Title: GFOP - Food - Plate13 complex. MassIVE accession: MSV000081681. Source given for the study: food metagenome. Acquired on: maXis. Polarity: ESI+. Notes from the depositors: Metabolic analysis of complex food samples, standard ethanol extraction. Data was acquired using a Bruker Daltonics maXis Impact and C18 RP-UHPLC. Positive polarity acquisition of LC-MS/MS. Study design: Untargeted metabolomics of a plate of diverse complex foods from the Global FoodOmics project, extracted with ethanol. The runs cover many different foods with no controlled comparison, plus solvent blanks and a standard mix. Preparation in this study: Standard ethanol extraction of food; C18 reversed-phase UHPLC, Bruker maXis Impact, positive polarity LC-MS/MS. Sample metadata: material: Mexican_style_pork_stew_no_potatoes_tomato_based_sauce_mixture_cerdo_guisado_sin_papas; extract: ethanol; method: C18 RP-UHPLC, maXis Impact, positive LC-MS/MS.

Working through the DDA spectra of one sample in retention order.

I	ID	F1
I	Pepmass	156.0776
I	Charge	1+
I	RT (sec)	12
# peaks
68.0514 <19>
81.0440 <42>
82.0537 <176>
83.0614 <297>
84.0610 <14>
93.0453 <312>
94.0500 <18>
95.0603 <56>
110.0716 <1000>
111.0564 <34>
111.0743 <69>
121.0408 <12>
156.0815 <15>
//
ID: C6H9N3O2, seen as [M+H]+. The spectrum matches histidine, NC(Cc1cnc[nH]1)C(=O)O (MSI level 2). Compound class: Carboxylic acids and derivatives.
Peak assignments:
  83.0614 C4H7N2+ (*Cc1cnc[nH]1)
  93.0453 C5H5N2+ loss of CH5NO2
  95.0603 C5H7N2+ loss of CH3NO2
  110.0716 C5H8N3+ histidine immonium
  111.0564 C5H7N2O+ loss of CH3NO

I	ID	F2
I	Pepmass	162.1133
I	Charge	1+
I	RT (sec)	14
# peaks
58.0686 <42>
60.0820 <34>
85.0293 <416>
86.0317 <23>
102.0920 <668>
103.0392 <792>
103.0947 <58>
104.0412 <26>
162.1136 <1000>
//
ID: Ion formula C7H16NO3+; adduct and structure open.
Peak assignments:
  85.0293 C4H5O2+ loss of C3H11NO
  102.0920 C5H12NO+ loss of C2H4O2
  103.0392 C4H7O3+ loss of C3H9N
  162.1136 C7H16NO3+ precursor

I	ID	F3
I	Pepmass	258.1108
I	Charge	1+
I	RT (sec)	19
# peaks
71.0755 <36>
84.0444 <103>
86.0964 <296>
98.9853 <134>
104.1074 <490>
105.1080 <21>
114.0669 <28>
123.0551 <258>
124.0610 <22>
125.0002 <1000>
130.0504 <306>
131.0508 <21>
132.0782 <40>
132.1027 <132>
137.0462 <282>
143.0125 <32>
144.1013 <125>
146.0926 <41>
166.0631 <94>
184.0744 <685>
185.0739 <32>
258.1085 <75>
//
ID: C8H20NO6P, [M+H]+: Glycero-3-phosphocholine or an isomer (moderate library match). C[N+](C)(C)CCOP(=O)([O-])OCC(O)CO Could also be LPE O-3:0 (CCCOCC(O)COP(=O)(O)OCCN). Compound class: Lipids and lipid-like molecules / Glycerophospholipids.
Peak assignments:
  86.0964 C5H12N+ loss of C3H9O6P
  98.9853 H4O4P+ loss of C8H17NO2
  104.1074 C5H14NO+ loss of C3H7O5P
  125.0002 C2H6O4P+ loss of C6H15NO2
  166.0631 C5H13NO3P+ loss of C3H8O3
  184.0744 C5H15NO4P+ loss of C3H6O2
  258.1085 C8H21NO6P+ precursor

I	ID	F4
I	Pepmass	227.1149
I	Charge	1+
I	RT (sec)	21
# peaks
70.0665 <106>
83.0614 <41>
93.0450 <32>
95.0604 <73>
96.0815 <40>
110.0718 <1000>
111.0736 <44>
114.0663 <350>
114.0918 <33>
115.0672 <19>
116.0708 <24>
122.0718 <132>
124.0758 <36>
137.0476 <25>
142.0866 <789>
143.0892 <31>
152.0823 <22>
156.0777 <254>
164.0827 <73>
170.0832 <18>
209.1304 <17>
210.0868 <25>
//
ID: C9H14N4O3, [M+H]+: Carnosine or an isomer (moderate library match). NCCC(O)=NC(Cc1cnc[nH]1)C(=O)O. (Organic acids and derivatives / Peptidomimetics).
Peak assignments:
  83.0614 C4H7N2+ loss of C5H8N2O3
  93.0450 C5H5N2+ loss of C4H10N2O3
  95.0604 C5H7N2+ loss of C4H8N2O3
  110.0718 C5H8N3+ loss of C4H7NO3
  122.0718 C6H8N3+ loss of C3H7NO3
  152.0823 C7H10N3O+ loss of C2H5NO2
  156.0777 C6H10N3O2+ loss of C3H5NO
  164.0827 C8H10N3O+ loss of CH5NO2

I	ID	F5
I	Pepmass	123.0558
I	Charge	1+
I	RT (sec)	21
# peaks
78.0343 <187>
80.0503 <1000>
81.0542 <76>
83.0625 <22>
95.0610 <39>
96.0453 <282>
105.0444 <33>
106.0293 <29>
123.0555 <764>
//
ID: Ion formula C6H7N2O+; adduct and structure open. Class: Pyridines and derivatives.
Peak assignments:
  78.0343 C5H4N+ loss of CH3NO
  80.0503 C5H6N+ loss of HNCO
  96.0453 C5H6NO+ loss of HCN
  123.0555 C6H7N2O+ precursor

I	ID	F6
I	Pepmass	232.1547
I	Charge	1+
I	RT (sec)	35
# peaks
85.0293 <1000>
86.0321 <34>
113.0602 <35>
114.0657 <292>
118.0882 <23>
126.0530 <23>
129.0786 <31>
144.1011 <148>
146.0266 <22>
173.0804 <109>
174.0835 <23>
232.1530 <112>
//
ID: Level 3: CAR 4:0 | C11H21NO4 | [M+H]+.
Peak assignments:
  85.0293 C4H5O2+ loss of C7H17NO2
  232.1530 C11H22NO4+ precursor

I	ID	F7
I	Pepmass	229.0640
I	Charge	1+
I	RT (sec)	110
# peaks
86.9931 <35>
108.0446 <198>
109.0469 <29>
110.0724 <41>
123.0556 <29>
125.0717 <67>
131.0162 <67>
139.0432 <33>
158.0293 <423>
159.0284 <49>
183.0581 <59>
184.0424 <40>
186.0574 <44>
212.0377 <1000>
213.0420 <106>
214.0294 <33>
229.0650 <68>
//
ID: Likely formula C9H12N2O3S ([M+H]+, ion C9H13N2O3S+).
Peak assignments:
  108.0446 C6H6NO+ loss of C3H7NO2S
  125.0717 C6H9N2O+ loss of C3H4O2S
  131.0162 C5H7O2S+ loss of C4H6N2O
  184.0424 C8H10NO2S+ loss of CH3NO
  212.0377 C9H10NO3S+ loss of NH3
  229.0650 C9H13N2O3S+ precursor

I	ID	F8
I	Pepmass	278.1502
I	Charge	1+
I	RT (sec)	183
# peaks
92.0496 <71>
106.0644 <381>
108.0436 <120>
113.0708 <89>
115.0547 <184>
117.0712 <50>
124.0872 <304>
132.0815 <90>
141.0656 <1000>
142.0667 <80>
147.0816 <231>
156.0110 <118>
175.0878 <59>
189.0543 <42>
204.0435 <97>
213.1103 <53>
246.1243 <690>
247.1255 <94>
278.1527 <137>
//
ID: Ion formula C14H20N3O3+; adduct and structure open. This ion alone may not settle the call.
Peak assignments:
  92.0496 C6H6N+ loss of C8H14N2O3
  113.0708 C5H9N2O+ loss of C9H11NO2
  115.0547 C9H7+ loss of C5H13N3O3
  117.0712 C9H9+ loss of C5H11N3O3
  124.0872 C6H10N3+ loss of C8H10O3
  132.0815 C9H10N+ loss of C5H10N2O3
  141.0656 C6H9N2O2+ loss of C8H11NO
  147.0816 C10H11O+ loss of C4H9N3O2
  175.0878 C10H11N2O+ loss of C4H9NO2
  246.1243 C13H16N3O2+ loss of CH4O
  278.1527 C14H20N3O3+ precursor

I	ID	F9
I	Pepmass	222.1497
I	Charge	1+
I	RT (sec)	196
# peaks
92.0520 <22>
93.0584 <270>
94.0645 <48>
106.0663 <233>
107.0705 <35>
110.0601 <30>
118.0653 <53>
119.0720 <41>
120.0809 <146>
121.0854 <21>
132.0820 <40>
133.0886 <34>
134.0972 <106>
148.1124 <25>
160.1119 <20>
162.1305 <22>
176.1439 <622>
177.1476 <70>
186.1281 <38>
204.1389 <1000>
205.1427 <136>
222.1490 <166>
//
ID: Ion formula C13H20NO2+; adduct and structure open.
Peak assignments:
  93.0584 C6H7N+•
  106.0663 C7H8N+ loss of C6H12O2
  118.0653 C8H8N+ loss of C5H12O2
  120.0809 C8H10N+ loss of C5H10O2
  134.0972 C9H12N+ loss of C4H8O2
  176.1439 C12H18N+ loss of CH2O2
  204.1389 C13H18NO+ loss of H2O
  222.1490 C13H20NO2+ precursor

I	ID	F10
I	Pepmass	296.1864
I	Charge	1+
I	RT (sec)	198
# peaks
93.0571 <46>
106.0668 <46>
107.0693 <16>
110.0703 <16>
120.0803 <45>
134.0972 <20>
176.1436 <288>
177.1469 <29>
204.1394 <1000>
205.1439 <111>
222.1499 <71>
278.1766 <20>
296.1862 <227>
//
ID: Formula only (level 4): C16H25NO4, [M+H]+.
Peak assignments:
  120.0803 C8H10N+ loss of C8H16O4
  176.1436 C12H18N+ loss of C4H8O4
  204.1394 C13H18NO+ loss of C3H8O3
  222.1499 C13H20NO2+ loss of C3H6O2
  296.1862 C16H26NO4+ precursor

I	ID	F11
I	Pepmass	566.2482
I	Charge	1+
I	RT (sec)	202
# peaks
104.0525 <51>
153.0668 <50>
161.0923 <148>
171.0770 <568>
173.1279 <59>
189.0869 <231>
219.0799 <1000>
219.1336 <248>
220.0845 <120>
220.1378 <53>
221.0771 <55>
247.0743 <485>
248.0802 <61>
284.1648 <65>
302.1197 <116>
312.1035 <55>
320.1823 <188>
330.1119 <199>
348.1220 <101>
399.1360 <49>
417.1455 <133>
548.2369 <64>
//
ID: Likely formula C22H39N5O10S ([M+H]+, ion C22H40N5O10S+). Class: Carboxylic acids and derivatives.
Peak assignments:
  104.0525 C4H10NS+
  153.0668 C7H9N2O2+
  161.0923 C6H13N2O3+
  171.0770 C7H11N2O3+
  189.0869 C7H13N2O4+
  221.0771 C7H13N2O6+
  320.1823 C13H26N3O6+
  330.1119 C13H20N3O5S+
  348.1220 C13H22N3O6S+
  417.1455 C16H25N4O7S+ loss of C6H15NO3

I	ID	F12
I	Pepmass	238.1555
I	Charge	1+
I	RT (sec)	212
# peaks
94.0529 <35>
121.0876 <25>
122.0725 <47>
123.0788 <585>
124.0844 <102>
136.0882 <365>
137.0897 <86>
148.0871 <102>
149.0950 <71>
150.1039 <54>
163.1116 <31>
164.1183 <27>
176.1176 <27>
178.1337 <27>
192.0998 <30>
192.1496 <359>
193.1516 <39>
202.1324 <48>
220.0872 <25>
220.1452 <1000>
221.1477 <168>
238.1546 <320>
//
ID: Likely formula C12H19N3O2 ([M+H]+, ion C12H20N3O2+).
Peak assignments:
  122.0725 C6H8N3+ loss of C6H12O2
  123.0788 C6H9N3+•
  136.0882 C7H10N3+ loss of C5H10O2
  148.0871 C8H10N3+ loss of C4H10O2
  150.1039 C8H12N3+ loss of C4H8O2
  192.1496 C11H18N3+ loss of CH2O2
  220.1452 C12H18N3O+ loss of H2O
  238.1546 C12H20N3O2+ precursor

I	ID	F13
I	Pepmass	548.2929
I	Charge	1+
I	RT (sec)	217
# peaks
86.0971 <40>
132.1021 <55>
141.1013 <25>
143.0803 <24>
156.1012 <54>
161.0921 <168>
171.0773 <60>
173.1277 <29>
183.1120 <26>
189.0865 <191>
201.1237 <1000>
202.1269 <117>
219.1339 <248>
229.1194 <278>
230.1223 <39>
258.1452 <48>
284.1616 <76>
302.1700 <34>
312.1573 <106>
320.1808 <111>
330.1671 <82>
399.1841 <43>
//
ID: Likely formula C23H41N5O10 ([M+H]+, ion C23H42N5O10+).
Peak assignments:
  86.0971 C5H12N+
  132.1021 C6H14NO2+
  161.0921 C6H13N2O3+
  171.0773 C7H11N2O3+
  201.1237 C9H17N2O3+
  219.1339 C9H19N2O4+
  229.1194 C10H17N2O4+
  258.1452 C11H20N3O4+
  284.1616 C13H22N3O4+
  312.1573 C14H22N3O5+
  330.1671 C14H24N3O6+

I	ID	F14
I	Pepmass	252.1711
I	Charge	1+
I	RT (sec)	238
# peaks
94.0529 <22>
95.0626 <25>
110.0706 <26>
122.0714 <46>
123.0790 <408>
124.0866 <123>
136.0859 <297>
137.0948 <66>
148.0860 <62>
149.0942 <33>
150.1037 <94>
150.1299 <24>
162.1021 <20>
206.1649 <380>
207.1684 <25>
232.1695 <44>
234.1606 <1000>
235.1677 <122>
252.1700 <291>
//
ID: Likely formula C13H21N3O2 ([M+H]+, ion C13H22N3O2+).
Peak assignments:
  122.0714 C6H8N3+ loss of C7H14O2
  123.0790 C6H9N3+•
  124.0866 C6H10N3+ loss of C7H12O2
  150.1037 C8H12N3+ loss of C5H10O2
  206.1649 C12H20N3+ loss of CH2O2
  234.1606 C13H20N3O+ loss of H2O
  235.1677 C13H21N3O+•
  252.1700 C13H22N3O2+ precursor

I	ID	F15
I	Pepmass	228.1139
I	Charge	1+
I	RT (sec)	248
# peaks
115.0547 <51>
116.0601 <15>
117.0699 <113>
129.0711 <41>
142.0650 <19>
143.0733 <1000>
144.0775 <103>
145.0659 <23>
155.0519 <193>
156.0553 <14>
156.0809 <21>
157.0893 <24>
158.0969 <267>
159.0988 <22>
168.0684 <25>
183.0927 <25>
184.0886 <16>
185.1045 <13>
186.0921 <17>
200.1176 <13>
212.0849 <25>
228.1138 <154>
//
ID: Likely formula C13H13N3O ([M+H]+, ion C13H14N3O+). Class: Carboxylic acids and derivatives.
Candidates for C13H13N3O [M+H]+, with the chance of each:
  CN1C(=CC=Cc2ccccc2)C(=O)N=C1N (in silico) 11%
  something else 89%
Peak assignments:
  115.0547 C9H7+ loss of C4H7N3O
  117.0699 C9H9+ loss of C4H5N3O
  129.0711 C10H9+ loss of C3H5N3O
  143.0733 C10H9N+•
  158.0969 C11H12N+ loss of C2H2N2O
  228.1138 C13H14N3O+ precursor

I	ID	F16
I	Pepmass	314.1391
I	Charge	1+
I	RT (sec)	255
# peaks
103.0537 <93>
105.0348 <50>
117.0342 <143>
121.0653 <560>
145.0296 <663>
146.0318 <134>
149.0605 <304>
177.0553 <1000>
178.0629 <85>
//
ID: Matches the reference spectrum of feruloyltyramine. Formula C18H19NO4, ion [M+H]+, structure C(=CC(O)=NCCc1ccc(O)cc1)c1ccc(O)c(OC)c1. Isomers are not excluded. (Benzenoids > Phenols).
Peak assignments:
  103.0537 C8H7+
  117.0342 C8H5O+ loss of C10H15NO3
  121.0653 C8H9O+ (*CCc1ccc(O)cc1)
  145.0296 C9H5O2+ loss of C9H15NO2
  149.0605 C9H9O2+ (*C=Cc1ccc(O)c(OC)c1)
  177.0553 C10H9O3+ loss of C8H11NO

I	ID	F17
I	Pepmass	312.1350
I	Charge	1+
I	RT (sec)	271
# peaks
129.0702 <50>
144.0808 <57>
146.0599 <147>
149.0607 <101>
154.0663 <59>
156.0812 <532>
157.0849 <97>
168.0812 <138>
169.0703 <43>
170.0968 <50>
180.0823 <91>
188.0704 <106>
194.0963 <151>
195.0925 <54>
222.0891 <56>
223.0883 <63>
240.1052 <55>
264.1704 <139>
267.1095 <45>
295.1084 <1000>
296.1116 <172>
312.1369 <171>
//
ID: Ion formula C17H18N3O3+; adduct and structure open.
Peak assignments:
  129.0702 C10H9+ loss of C7H9N3O3
  144.0808 C10H10N+ loss of C7H8N2O3
  146.0599 C9H8NO+ loss of C8H10N2O2
  149.0607 C9H9O2+ loss of C8H9N3O
  154.0663 C11H8N+ loss of C6H10N2O3
  156.0812 C11H10N+ loss of C6H8N2O3
  168.0812 C12H10N+ loss of C5H8N2O3
  170.0968 C12H12N+ loss of C5H6N2O3
  180.0823 C13H10N+ loss of C4H8N2O3
  188.0704 C11H10NO2+ loss of C6H8N2O
  194.0963 C14H12N+ loss of C3H6N2O3
  195.0925 C13H11N2+ loss of C4H7NO3
  222.0891 C10H12N3O3+ loss of C7H6
  223.0883 C14H11N2O+ loss of C3H7NO2
  295.1084 C17H15N2O3+ loss of NH3
  312.1369 C17H18N3O3+ precursor

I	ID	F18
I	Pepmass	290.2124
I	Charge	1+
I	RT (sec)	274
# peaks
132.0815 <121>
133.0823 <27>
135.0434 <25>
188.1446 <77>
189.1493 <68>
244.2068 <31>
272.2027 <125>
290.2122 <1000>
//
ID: Likely formula C18H27NO2 ([M+H]+, ion C18H28NO2+).
Peak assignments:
  132.0815 C9H10N+ loss of C9H18O2
  188.1446 C13H18N+ loss of C5H10O2
  244.2068 C17H26N+ loss of CH2O2
  272.2027 C18H26NO+ loss of H2O
  290.2122 C18H28NO2+ precursor

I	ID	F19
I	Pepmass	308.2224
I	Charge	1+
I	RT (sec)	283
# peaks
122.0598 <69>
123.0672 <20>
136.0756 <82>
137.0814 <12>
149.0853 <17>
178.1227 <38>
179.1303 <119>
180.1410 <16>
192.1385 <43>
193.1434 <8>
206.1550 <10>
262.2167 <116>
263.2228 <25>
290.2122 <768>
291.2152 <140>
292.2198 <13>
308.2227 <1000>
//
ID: Likely formula C18H29NO3 ([M+H]+, ion C18H30NO3+). Class: Pyridines and derivatives.
Peak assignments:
  122.0598 C7H8NO+ loss of C11H22O2
  136.0756 C8H10NO+ loss of C10H20O2
  178.1227 C11H16NO+ loss of C7H14O2
  179.1303 C11H17NO+•
  192.1385 C12H18NO+ loss of C6H12O2
  262.2167 C17H28NO+ loss of CH2O2
  290.2122 C18H28NO2+ loss of H2O
  308.2227 C18H30NO3+ precursor

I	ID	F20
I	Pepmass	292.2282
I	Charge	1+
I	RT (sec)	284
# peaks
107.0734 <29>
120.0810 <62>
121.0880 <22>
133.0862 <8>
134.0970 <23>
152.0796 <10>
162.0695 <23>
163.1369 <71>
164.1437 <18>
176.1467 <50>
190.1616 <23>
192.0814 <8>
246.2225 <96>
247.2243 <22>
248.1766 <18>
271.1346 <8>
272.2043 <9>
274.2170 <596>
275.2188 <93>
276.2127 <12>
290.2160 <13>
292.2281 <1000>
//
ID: Likely formula C18H29NO2 ([M+H]+, ion C18H30NO2+).
Peak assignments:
  120.0810 C8H10N+ loss of C10H20O2
  163.1369 C11H17N+•
  246.2225 C17H28N+ loss of CH2O2
  274.2170 C18H28NO+ loss of H2O
  292.2281 C18H30NO2+ precursor

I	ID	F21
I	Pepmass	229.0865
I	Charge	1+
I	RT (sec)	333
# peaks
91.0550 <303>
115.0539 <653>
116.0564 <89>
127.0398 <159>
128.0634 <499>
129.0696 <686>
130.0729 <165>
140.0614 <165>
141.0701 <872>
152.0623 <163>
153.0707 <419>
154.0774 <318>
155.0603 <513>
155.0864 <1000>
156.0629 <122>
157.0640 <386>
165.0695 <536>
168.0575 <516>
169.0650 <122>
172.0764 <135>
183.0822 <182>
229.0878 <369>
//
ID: Ion formula C14H13O3+; adduct and structure open.
Peak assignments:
  91.0550 C7H7+ loss of C7H6O3
  115.0539 C9H7+ loss of C5H6O3
  127.0398 C6H7O3+ loss of C8H6
  128.0634 C10H8+•
  129.0696 C10H9+ loss of C4H4O3
  141.0701 C11H9+ loss of C3H4O3
  152.0623 C12H8+•
  153.0707 C12H9+ loss of C2H4O3
  154.0774 C12H10+•
  155.0864 C12H11+ loss of C2H2O3
  165.0695 C13H9+ loss of CH2O2 + H2O
  168.0575 C12H8O+•
  169.0650 C12H9O+ loss of C2H4O2
  229.0878 C14H13O3+ precursor

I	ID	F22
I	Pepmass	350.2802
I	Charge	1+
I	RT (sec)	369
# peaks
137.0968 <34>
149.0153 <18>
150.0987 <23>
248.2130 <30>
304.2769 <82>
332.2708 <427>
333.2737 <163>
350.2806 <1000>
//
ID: Likely formula C20H35N3O2 ([M+H]+, ion C20H36N3O2+).
Peak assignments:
  137.0968 C9H13O+
  248.2130 C15H26N3+ loss of C5H10O2
  304.2769 C19H34N3+ loss of CH2O2
  332.2708 C20H34N3O+ loss of H2O
  350.2806 C20H36N3O2+ precursor

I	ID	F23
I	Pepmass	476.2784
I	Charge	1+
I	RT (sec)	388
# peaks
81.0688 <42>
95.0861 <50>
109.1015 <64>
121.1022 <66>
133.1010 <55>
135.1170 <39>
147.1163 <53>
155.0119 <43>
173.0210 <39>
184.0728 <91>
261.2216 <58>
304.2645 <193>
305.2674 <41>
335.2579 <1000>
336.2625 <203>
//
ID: Ion formula C23H43NO7P+; adduct and structure open. Class: Glycerophospholipids.
Peak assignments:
  95.0861 C7H11+
  109.1015 C8H13+
  121.1022 C9H13+
  133.1010 C10H13+
  155.0119 C3H8O5P+
  261.2216 C18H29O+
  304.2645 C20H34NO+ loss of C3H9O6P
  335.2579 C21H35O3+ loss of C2H8NO4P

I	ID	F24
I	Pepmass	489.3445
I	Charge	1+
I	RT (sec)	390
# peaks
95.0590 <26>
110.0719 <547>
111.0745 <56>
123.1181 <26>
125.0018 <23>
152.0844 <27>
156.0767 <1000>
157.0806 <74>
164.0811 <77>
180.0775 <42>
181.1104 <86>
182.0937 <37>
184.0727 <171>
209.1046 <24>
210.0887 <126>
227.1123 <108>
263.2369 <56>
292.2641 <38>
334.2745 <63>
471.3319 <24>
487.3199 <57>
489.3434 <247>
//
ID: Likely formula C27H44N4O4 ([M+H]+, ion C27H45N4O4+). Class: Carboxylic acids and derivatives.
Peak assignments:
  110.0719 C5H8N3+
  156.0767 C6H10N3O2+
  180.0775 C8H10N3O2+
  184.0727 C7H10N3O3+
  210.0887 C9H12N3O3+
  263.2369 C18H31O+
  334.2745 C21H36NO2+ loss of C6H9N3O2
  489.3434 C27H45N4O4+ precursor

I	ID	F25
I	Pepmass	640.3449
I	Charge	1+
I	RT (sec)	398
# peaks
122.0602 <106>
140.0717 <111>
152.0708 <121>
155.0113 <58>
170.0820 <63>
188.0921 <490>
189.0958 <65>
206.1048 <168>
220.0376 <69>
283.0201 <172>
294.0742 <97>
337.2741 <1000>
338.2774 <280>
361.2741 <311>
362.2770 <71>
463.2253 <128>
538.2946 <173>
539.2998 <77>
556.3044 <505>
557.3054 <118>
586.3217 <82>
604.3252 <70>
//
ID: Likely formula C29H54NO12P ([M+H]+, ion C29H55NO12P+). Class: Glycerophospholipids.
Candidates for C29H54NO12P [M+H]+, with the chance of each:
  CCCCCC=CCC=CCCCCCCCC(=O)OCC(O)COP(=O)(O)OCCNCC1(O)OCC(O)C(O)C1O 44%
  CCCCCC=CCC=CCCCCCCCC(=O)OC(CO)COP(=O)(O)OCCNCC1(O)OCC(O)C(O)C1O 27%
  Hexosyl LPE 18:2, CCCCCC=CCC=CCCCCCCCC(=O)OC(CO)COP(=O)(O)OCCNC1OC(CO)C(O)C(O)C1O 6%
  something else 23%
Peak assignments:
  122.0602 C7H8NO+
  140.0717 C7H10NO2+
  152.0708 C8H10NO2+
  155.0113 C3H8O5P+
  170.0820 C8H12NO3+
  188.0921 C8H14NO4+
  220.0376 C7H11NO5P+
  294.0742 C10H17NO7P+
  337.2741 C21H37O3+
  361.2741 C23H37O3+
  538.2946 C28H45NO7P+ loss of CH10O5
  556.3044 C28H47NO8P+ loss of CH8O4
  604.3252 C29H51NO10P+ loss of 2 H2O
